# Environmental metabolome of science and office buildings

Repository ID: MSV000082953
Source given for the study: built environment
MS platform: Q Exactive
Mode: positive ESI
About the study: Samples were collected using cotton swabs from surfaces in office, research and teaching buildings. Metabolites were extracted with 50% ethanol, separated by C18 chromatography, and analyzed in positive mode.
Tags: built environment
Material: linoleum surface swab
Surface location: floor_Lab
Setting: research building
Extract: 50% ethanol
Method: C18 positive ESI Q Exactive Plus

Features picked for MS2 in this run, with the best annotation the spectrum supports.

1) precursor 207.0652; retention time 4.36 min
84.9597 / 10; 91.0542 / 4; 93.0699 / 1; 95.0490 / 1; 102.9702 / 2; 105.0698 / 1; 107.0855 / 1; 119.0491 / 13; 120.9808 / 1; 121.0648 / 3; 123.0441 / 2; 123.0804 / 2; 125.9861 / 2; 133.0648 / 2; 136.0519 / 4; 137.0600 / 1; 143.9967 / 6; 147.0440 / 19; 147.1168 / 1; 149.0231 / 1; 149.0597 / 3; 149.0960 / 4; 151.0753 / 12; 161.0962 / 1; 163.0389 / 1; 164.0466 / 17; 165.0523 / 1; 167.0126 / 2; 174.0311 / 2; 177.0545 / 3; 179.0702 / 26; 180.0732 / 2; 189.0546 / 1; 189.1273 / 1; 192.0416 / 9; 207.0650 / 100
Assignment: The ion is C11H11O4+. Estimated probability 1.00.
Peaks:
- 91.0542 = C7H7+
- 93.0699 = C7H9+
- 95.0490 = C6H7O+
- 105.0698 = C8H9+
- 107.0855 = C8H11+ (C3O4 lost)
- 119.0491 = C8H7O+ (C3H4O3 lost)
- 121.0648 = C8H9O+ (C3H2O3 lost)
- 123.0441 = C7H7O2+ (C4H4O2 lost)
- 123.0804 = C8H11O+ (C3O3 lost)
- 133.0648 = C9H9O+ (C2H2O3 lost)
- 136.0519 = C8H8O2+•
- 137.0600 = C8H9O2+ (C3H2O2 lost)
- 147.0440 = C9H7O2+ (C2H4O2 lost)
- 149.0231 = C8H5O3+ (C3H6O lost)
- 149.0597 = C9H9O2+ (C2H2O2 lost)
- 151.0753 = C9H11O2+ (C2O2 lost)
- 163.0389 = C9H7O3+ (C2H4O lost)
- 164.0466 = C9H8O3+•
- 177.0545 = C10H9O3+ (CH2O lost)
- 179.0702 = C10H11O3+ (CO lost)
- 189.0546 = C11H9O3+ (H2O lost)
- 192.0416 = C10H8O4+•
- 207.0650 = C11H11O4+ precursor

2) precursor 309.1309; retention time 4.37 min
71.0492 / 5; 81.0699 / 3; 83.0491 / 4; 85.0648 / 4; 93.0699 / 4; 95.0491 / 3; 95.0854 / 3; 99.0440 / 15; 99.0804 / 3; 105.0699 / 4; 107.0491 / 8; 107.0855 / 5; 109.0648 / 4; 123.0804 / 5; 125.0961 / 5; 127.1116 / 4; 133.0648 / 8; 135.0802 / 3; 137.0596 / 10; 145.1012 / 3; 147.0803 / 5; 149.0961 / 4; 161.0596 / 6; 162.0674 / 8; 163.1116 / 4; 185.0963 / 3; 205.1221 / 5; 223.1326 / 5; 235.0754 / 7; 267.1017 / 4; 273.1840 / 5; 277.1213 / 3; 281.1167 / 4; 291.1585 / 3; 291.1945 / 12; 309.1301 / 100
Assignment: The ion is C14H22NaO6+. This ion alone may not settle the call. Estimated probability 0.93.
Peaks:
- 71.0492 = C4H7O+
- 81.0699 = C6H9+
- 83.0491 = C5H7O+
- 85.0648 = C5H9O+
- 93.0699 = C7H9+
- 95.0491 = C6H7O+
- 95.0854 = C7H11+
- 99.0440 = C5H7O2+
- 99.0804 = C6H11O+
- 105.0699 = C8H9+
- 107.0491 = C7H7O+
- 107.0855 = C8H11+
- 109.0648 = C7H9O+
- 123.0804 = C8H11O+
- 125.0961 = C8H13O+
- 127.1116 = C8H15O+
- 133.0648 = C9H9O+
- 135.0802 = C9H11O+
- 137.0596 = C8H9O2+
- 145.1012 = C11H13+
- 147.0803 = C10H11O+
- 149.0961 = C10H13O+
- 161.0596 = C10H9O2+
- 162.0674 = C10H10O2+•
- 163.1116 = C11H15O+
- 185.0963 = C13H13O+
- 205.1221 = C13H17O2+
- 223.1326 = C13H19O3+ (CH3NaO3 lost)
- 309.1301 = C14H22NaO6+ precursor

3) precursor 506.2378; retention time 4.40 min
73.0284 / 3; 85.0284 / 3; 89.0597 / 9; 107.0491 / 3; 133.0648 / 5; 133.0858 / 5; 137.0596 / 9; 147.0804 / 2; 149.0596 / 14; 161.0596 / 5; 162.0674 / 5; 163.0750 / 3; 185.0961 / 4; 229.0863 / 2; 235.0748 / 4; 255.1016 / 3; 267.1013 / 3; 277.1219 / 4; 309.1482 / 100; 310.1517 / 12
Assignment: C26H36NO9+; most likely C26H32O9 as [M+NH4]+. No structure assigned. Estimated probability 0.97.
Peaks:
- 89.0597 = C4H9O2+
- 133.0648 = C9H9O+
- 133.0858 = C6H13O3+
- 137.0596 = C8H9O2+
- 149.0596 = C9H9O2+
- 161.0596 = C10H9O2+
- 185.0961 = C13H13O+
- 309.1482 = C20H21O3+

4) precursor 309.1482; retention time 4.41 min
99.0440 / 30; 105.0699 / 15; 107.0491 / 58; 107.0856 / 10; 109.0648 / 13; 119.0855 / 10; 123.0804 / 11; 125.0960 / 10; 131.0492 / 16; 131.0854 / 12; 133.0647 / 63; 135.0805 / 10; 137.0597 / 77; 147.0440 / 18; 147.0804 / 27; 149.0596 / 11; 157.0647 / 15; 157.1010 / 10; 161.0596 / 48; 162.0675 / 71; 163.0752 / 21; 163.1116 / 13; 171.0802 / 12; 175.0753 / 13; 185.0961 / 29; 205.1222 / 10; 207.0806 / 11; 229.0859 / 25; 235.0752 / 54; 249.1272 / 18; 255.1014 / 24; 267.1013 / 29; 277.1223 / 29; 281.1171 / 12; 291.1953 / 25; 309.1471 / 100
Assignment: The ion is C20H21O3+. Estimated probability 0.97.
Peaks:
- 99.0440 = C5H7O2+
- 105.0699 = C8H9+
- 107.0491 = C7H7O+
- 107.0856 = C8H11+
- 109.0648 = C7H9O+
- 119.0855 = C9H11+
- 123.0804 = C8H11O+
- 125.0960 = C8H13O+
- 131.0492 = C9H7O+
- 131.0854 = C10H11+
- 133.0647 = C9H9O+
- 135.0805 = C9H11O+
- 137.0597 = C8H9O2+
- 147.0440 = C9H7O2+
- 147.0804 = C10H11O+
- 149.0596 = C9H9O2+
- 157.0647 = C11H9O+
- 157.1010 = C12H13+
- 161.0596 = C10H9O2+
- 162.0675 = C10H10O2+•
- 163.0752 = C10H11O2+
- 163.1116 = C11H15O+
- 171.0802 = C12H11O+
- 175.0753 = C11H11O2+
- 185.0961 = C13H13O+
- 205.1222 = C13H17O2+
- 207.0806 = C15H11O+
- 229.0859 = C14H13O3+ (C6H8 lost)
- 235.0752 = C16H11O2+ (C4H10O lost)
- 249.1272 = C18H17O+ (C2H4O2 lost)
- 255.1014 = C16H15O3+ (C4H6 lost)
- 267.1013 = C17H15O3+ (C3H6 lost)
- 277.1223 = C19H17O2+ (CH4O lost)
- 281.1171 = C18H17O3+ (C2H4 lost)
- 309.1471 = C20H21O3+ precursor

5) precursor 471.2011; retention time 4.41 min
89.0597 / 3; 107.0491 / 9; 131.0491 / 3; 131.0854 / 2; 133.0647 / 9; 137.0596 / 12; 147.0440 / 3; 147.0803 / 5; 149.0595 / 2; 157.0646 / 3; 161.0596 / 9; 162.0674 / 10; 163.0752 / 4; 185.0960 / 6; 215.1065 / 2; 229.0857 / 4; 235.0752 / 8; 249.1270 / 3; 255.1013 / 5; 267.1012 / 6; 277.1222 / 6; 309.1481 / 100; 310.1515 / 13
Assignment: Tentative composition C26H31O8+. Estimated probability 0.75.
Peaks:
- 107.0491 = C7H7O+
- 133.0647 = C9H9O+
- 137.0596 = C8H9O2+
- 147.0803 = C10H11O+
- 161.0596 = C10H9O2+
- 162.0674 = C10H10O2+•
- 163.0752 = C10H11O2+
- 185.0960 = C13H13O+
- 229.0857 = C14H13O3+
- 235.0752 = C16H11O2+
- 255.1013 = C16H15O3+
- 267.1012 = C17H15O3+
- 277.1222 = C19H17O2+
- 309.1481 = C20H21O3+

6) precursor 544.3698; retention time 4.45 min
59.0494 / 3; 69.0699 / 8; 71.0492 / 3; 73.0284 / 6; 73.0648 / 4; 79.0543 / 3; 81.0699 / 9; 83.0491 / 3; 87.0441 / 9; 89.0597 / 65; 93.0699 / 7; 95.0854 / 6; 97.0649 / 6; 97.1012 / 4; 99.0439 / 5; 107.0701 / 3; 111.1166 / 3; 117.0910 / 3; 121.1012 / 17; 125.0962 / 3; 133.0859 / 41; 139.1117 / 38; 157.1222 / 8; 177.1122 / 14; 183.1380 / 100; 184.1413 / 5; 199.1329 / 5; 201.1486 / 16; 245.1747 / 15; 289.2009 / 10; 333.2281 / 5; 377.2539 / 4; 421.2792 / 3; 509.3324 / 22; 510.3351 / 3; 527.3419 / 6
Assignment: C25H54NO11+; most likely C25H50O11 as [M+NH4]+. No structure assigned. Estimated probability 0.99.
Peaks:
- 69.0699 = C5H9+
- 73.0284 = C3H5O2+
- 73.0648 = C4H9O+
- 81.0699 = C6H9+
- 87.0441 = C4H7O2+
- 89.0597 = C4H9O2+
- 93.0699 = C7H9+
- 95.0854 = C7H11+
- 97.0649 = C6H9O+
- 99.0439 = C5H7O2+
- 121.1012 = C9H13+
- 133.0859 = C6H13O3+
- 139.1117 = C9H15O+
- 157.1222 = C9H17O2+
- 177.1122 = C8H17O4+
- 183.1380 = C11H19O2+
- 199.1329 = C11H19O3+
- 201.1486 = C11H21O3+
- 245.1747 = C13H25O4+
- 289.2009 = C15H29O5+
- 509.3324 = C25H49O10+ (H2O + NH3 lost)
- 527.3419 = C25H51O11+ (NH3 lost)

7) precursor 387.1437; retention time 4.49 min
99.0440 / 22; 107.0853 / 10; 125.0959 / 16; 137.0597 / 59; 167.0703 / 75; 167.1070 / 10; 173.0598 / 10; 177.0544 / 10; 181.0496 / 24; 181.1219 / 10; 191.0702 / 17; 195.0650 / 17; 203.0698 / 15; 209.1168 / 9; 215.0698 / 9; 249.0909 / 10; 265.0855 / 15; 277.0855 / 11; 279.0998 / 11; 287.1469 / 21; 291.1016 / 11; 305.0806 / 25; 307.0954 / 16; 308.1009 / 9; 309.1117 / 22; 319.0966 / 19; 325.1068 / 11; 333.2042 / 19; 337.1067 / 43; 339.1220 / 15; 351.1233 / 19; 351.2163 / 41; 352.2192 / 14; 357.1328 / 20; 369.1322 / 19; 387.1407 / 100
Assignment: Unknown.

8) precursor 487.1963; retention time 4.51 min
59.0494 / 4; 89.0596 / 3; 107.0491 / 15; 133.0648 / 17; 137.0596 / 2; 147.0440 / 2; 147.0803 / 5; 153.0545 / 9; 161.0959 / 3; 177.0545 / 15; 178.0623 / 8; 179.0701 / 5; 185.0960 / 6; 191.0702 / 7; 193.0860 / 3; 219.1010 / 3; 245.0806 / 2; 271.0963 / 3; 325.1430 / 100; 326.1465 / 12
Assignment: Formula only (level 4): ion C26H31O9+; adduct uncertain.
Peaks:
- 107.0491 = C7H7O+
- 133.0648 = C9H9O+
- 147.0803 = C10H11O+
- 153.0545 = C8H9O3+
- 177.0545 = C10H9O3+
- 179.0701 = C10H11O3+
- 185.0960 = C13H13O+
- 191.0702 = C11H11O3+
- 325.1430 = C20H21O4+

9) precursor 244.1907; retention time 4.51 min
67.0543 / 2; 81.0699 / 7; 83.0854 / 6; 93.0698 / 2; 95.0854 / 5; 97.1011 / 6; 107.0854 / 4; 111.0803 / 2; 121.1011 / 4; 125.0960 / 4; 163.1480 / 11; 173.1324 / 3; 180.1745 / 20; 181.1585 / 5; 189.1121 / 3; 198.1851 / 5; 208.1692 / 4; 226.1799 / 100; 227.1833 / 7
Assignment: C13H26NO3+; most likely C13H25NO3 as [M+H]+. No structure assigned. Estimated probability 0.99.
Peaks:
- 81.0699 = C6H9+
- 83.0854 = C6H11+
- 95.0854 = C7H11+
- 97.1011 = C7H13+
- 107.0854 = C8H11+
- 125.0960 = C8H13O+
- 163.1480 = C12H19+ (CH7NO3 lost)
- 180.1745 = C12H22N+ (CH2O2 + H2O lost)
- 181.1585 = C12H21O+ (CH5NO2 lost)
- 198.1851 = C12H24NO+ (CH2O2 lost)
- 226.1799 = C13H24NO2+ (H2O lost)
Structure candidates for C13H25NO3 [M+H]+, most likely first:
- 0.21 13-amino-13-oxotridecanoic acid, NC(=O)CCCCCCCCCCCC(=O)O (in silico)
- 0.79 not listed

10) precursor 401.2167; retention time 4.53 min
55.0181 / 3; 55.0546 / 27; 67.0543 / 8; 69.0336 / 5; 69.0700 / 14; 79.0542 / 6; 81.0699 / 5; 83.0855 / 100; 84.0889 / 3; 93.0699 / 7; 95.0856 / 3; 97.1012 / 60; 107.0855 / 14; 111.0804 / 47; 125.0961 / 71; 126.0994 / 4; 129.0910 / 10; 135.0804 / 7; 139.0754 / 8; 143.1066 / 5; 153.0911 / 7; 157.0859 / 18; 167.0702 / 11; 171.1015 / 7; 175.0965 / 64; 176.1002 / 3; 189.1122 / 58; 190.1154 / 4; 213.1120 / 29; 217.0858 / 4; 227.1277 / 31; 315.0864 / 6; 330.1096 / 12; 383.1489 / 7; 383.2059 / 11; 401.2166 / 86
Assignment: Tentative composition C20H33O8+. Estimated probability 0.70.
Peaks:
- 55.0546 = C4H7+
- 67.0543 = C5H7+
- 69.0336 = C4H5O+
- 69.0700 = C5H9+
- 79.0542 = C6H7+
- 81.0699 = C6H9+
- 83.0855 = C6H11+
- 93.0699 = C7H9+
- 97.1012 = C7H13+
- 107.0855 = C8H11+
- 111.0804 = C7H11O+
- 125.0961 = C8H13O+
- 129.0910 = C7H13O2+
- 135.0804 = C9H11O+
- 139.0754 = C8H11O2+
- 143.1066 = C8H15O2+
- 153.0911 = C9H13O2+
- 157.0859 = C8H13O3+
- 167.0702 = C9H11O3+
- 171.1015 = C9H15O3+
- 175.0965 = C8H15O4+
- 189.1122 = C9H17O4+
- 213.1120 = C11H17O4+
- 217.0858 = C13H13O3+
- 227.1277 = C12H19O4+
- 383.2059 = C20H31O7+ (H2O lost)
- 401.2166 = C20H33O8+ precursor

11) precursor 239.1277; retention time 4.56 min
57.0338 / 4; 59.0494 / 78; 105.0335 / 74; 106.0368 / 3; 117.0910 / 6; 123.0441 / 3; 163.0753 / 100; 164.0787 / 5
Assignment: C13H19O4+; most likely C13H18O4 as [M+H]+. No structure assigned. Estimated probability 0.98.
Peaks:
- 57.0338 = C3H5O+
- 59.0494 = C3H7O+
- 105.0335 = C7H5O+
- 117.0910 = C6H13O2+
- 163.0753 = C10H11O2+ (C3H8O2 lost)
Structure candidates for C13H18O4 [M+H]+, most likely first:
- 0.14 2-[2-(2-methoxyethoxy)ethoxy]-1-phenylethanone, COCCOCCOCC(=O)c1ccccc1
- 0.09 1-(2-hydroxypropoxy)propan-2-yl benzoate, CC(O)COCC(C)OC(=O)c1ccccc1
- 0.77 not listed

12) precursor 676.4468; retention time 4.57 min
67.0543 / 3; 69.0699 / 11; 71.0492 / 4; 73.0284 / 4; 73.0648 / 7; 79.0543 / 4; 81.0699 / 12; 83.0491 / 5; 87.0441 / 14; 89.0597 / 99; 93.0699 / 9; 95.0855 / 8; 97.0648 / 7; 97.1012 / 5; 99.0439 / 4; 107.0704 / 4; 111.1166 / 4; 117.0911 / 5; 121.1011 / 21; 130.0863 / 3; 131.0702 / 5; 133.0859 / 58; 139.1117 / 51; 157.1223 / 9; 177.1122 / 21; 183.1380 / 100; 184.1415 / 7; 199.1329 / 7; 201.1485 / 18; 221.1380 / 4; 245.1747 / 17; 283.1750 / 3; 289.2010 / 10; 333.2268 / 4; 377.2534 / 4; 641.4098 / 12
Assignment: C31H66NO14+; most likely C31H62O14 as [M+NH4]+. No structure assigned. Estimated probability 0.94.
Peaks:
- 69.0699 = C5H9+
- 73.0284 = C3H5O2+
- 73.0648 = C4H9O+
- 79.0543 = C6H7+
- 81.0699 = C6H9+
- 83.0491 = C5H7O+
- 87.0441 = C4H7O2+
- 89.0597 = C4H9O2+
- 93.0699 = C7H9+
- 95.0855 = C7H11+
- 97.0648 = C6H9O+
- 97.1012 = C7H13+
- 99.0439 = C5H7O2+
- 111.1166 = C8H15+
- 117.0911 = C6H13O2+
- 121.1011 = C9H13+
- 131.0702 = C6H11O3+
- 133.0859 = C6H13O3+
- 139.1117 = C9H15O+
- 157.1223 = C9H17O2+
- 177.1122 = C8H17O4+
- 183.1380 = C11H19O2+
- 199.1329 = C11H19O3+
- 201.1485 = C11H21O3+
- 221.1380 = C10H21O5+
- 245.1747 = C13H25O4+
- 289.2010 = C15H29O5+
- 333.2268 = C17H33O6+
- 641.4098 = C31H61O13+ (H2O + NH3 lost)

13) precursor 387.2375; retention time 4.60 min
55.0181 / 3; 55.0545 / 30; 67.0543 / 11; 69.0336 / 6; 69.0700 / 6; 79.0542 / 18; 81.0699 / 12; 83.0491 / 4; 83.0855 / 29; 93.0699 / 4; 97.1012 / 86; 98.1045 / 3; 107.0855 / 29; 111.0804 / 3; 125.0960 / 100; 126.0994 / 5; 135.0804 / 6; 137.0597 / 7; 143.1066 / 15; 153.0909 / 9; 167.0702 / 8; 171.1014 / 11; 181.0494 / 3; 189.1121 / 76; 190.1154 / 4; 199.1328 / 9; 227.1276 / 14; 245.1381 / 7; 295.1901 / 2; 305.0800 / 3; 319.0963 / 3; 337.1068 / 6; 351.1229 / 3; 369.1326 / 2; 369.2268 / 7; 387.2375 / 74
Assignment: The ion is C20H35O7+. Estimated probability 1.00.
Peaks:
- 55.0545 = C4H7+
- 67.0543 = C5H7+
- 69.0336 = C4H5O+
- 69.0700 = C5H9+
- 79.0542 = C6H7+
- 81.0699 = C6H9+
- 83.0491 = C5H7O+
- 83.0855 = C6H11+
- 97.1012 = C7H13+
- 107.0855 = C8H11+
- 125.0960 = C8H13O+
- 135.0804 = C9H11O+
- 137.0597 = C8H9O2+
- 143.1066 = C8H15O2+
- 153.0909 = C9H13O2+
- 167.0702 = C9H11O3+
- 171.1014 = C9H15O3+
- 189.1121 = C9H17O4+
- 199.1328 = C11H19O3+
- 227.1276 = C12H19O4+
- 245.1381 = C12H21O5+
- 369.2268 = C20H33O6+ (H2O lost)
- 387.2375 = C20H35O7+ precursor

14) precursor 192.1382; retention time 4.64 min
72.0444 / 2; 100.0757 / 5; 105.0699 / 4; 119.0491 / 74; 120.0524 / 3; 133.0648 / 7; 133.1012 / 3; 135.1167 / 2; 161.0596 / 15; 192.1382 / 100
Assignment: The ion is C12H18NO+. Estimated probability 1.00.
Peaks:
- 100.0757 = C5H10NO+ (C7H8 lost)
- 105.0699 = C8H9+ (C4H9NO lost)
- 119.0491 = C8H7O+ (C4H11N lost)
- 133.0648 = C9H9O+ (C3H9N lost)
- 192.1382 = C12H18NO+ precursor

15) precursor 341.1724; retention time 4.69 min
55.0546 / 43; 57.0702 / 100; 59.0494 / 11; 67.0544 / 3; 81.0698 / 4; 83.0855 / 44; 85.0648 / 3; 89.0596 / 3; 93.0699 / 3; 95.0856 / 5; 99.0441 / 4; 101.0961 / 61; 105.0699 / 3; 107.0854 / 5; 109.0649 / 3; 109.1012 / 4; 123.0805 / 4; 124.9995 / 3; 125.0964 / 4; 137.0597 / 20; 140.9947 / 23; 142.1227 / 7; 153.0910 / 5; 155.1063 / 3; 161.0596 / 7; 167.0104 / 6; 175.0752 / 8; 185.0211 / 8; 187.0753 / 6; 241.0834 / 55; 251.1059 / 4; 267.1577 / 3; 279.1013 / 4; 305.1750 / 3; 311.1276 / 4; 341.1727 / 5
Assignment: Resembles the [M+H]+ spectrum of Bis(2-butoxyethyl) hydrogen phosphate (CCCCOCCOP(=O)(O)OCCOCCCC, m/z 299.1618); the precursor differs by +C2H2O. Likely C14H29O7P, observed as [M+H]+. The scaffold is a hypothesis.
Peaks:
- 55.0546 = C4H7+
- 57.0702 = C4H9+
- 59.0494 = C3H7O+
- 83.0855 = C6H11+
- 101.0961 = C6H13O+
- 125.0964 = C8H13O+
- 140.9947 = C2H6O5P+
- 185.0211 = C4H10O6P+
- 241.0834 = C8H18O6P+
- 341.1727 = C14H30O7P+ precursor

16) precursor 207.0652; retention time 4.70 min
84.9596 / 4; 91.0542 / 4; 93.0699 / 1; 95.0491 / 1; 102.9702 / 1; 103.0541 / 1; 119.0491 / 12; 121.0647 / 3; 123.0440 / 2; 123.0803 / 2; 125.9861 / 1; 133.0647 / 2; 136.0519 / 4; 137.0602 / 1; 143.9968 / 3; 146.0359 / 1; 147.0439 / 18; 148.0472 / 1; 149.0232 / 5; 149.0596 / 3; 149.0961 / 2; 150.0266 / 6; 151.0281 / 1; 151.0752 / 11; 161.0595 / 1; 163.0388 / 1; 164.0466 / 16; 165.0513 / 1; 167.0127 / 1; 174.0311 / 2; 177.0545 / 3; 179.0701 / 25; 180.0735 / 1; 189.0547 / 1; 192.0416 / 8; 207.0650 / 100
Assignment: C11H11O4+; most likely C11H10O4 as [M+H]+. No structure assigned. Estimated probability 0.97.
Peaks:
- 91.0542 = C7H7+
- 93.0699 = C7H9+
- 95.0491 = C6H7O+
- 119.0491 = C8H7O+ (C3H4O3 lost)
- 121.0647 = C8H9O+ (C3H2O3 lost)
- 123.0440 = C7H7O2+ (C4H4O2 lost)
- 123.0803 = C8H11O+ (C3O3 lost)
- 133.0647 = C9H9O+ (C2H2O3 lost)
- 136.0519 = C8H8O2+•
- 147.0439 = C9H7O2+ (C2H4O2 lost)
- 149.0232 = C8H5O3+ (C3H6O lost)
- 149.0596 = C9H9O2+ (C2H2O2 lost)
- 151.0752 = C9H11O2+ (C2O2 lost)
- 161.0595 = C10H9O2+ (CH2O2 lost)
- 164.0466 = C9H8O3+•
- 177.0545 = C10H9O3+ (CH2O lost)
- 179.0701 = C10H11O3+ (CO lost)
- 189.0547 = C11H9O3+ (H2O lost)
- 192.0416 = C10H8O4+•
- 207.0650 = C11H11O4+ precursor

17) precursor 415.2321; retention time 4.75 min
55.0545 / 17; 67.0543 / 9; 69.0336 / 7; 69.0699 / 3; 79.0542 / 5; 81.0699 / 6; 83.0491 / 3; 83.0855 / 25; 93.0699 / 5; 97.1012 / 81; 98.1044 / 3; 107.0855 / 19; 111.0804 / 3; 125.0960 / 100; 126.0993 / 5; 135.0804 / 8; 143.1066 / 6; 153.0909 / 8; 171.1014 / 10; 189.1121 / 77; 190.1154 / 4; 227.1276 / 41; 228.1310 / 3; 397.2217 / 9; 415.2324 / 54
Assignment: The ion is C21H35O8+. Estimated probability 0.94.
Peaks:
- 55.0545 = C4H7+
- 67.0543 = C5H7+
- 69.0336 = C4H5O+
- 79.0542 = C6H7+
- 81.0699 = C6H9+
- 83.0855 = C6H11+
- 93.0699 = C7H9+
- 97.1012 = C7H13+
- 107.0855 = C8H11+
- 125.0960 = C8H13O+
- 135.0804 = C9H11O+
- 143.1066 = C8H15O2+
- 153.0909 = C9H13O2+
- 171.1014 = C9H15O3+
- 189.1121 = C9H17O4+
- 227.1276 = C12H19O4+
- 397.2217 = C21H33O7+ (H2O lost)
- 415.2324 = C21H35O8+ precursor

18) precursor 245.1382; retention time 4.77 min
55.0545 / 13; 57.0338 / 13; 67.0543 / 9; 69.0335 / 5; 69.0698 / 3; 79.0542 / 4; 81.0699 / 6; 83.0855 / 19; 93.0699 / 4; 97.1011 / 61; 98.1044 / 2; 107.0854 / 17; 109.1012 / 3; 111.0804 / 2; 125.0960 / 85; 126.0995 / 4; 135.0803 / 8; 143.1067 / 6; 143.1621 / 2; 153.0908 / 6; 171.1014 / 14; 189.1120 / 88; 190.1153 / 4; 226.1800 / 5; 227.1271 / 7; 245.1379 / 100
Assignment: Level 3: related to the [M+H]+ ion of Diethyl 2-methyl-3-oxosuccinate, CCOC(=O)C(=O)C(C)C(=O)OCC, with +C3H6 (+42.0470 Da). Likely C12H20O5, observed as [M+H]+. Treat the relationship as a lead only.
Peaks:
- 55.0545 = C4H7+
- 57.0338 = C3H5O+
- 67.0543 = C5H7+
- 69.0335 = C4H5O+
- 69.0698 = C5H9+
- 79.0542 = C6H7+
- 81.0699 = C6H9+
- 83.0855 = C6H11+
- 93.0699 = C7H9+
- 97.1011 = C7H13+
- 107.0854 = C8H11+
- 109.1012 = C8H13+
- 111.0804 = C7H11O+
- 125.0960 = C8H13O+
- 135.0803 = C9H11O+
- 153.0908 = C9H13O2+ (C3H8O3 lost)
- 171.1014 = C9H15O3+ (C3H6O2 lost)
- 189.1120 = C9H17O4+ (C3H4O lost)
- 245.1379 = C12H21O5+ precursor
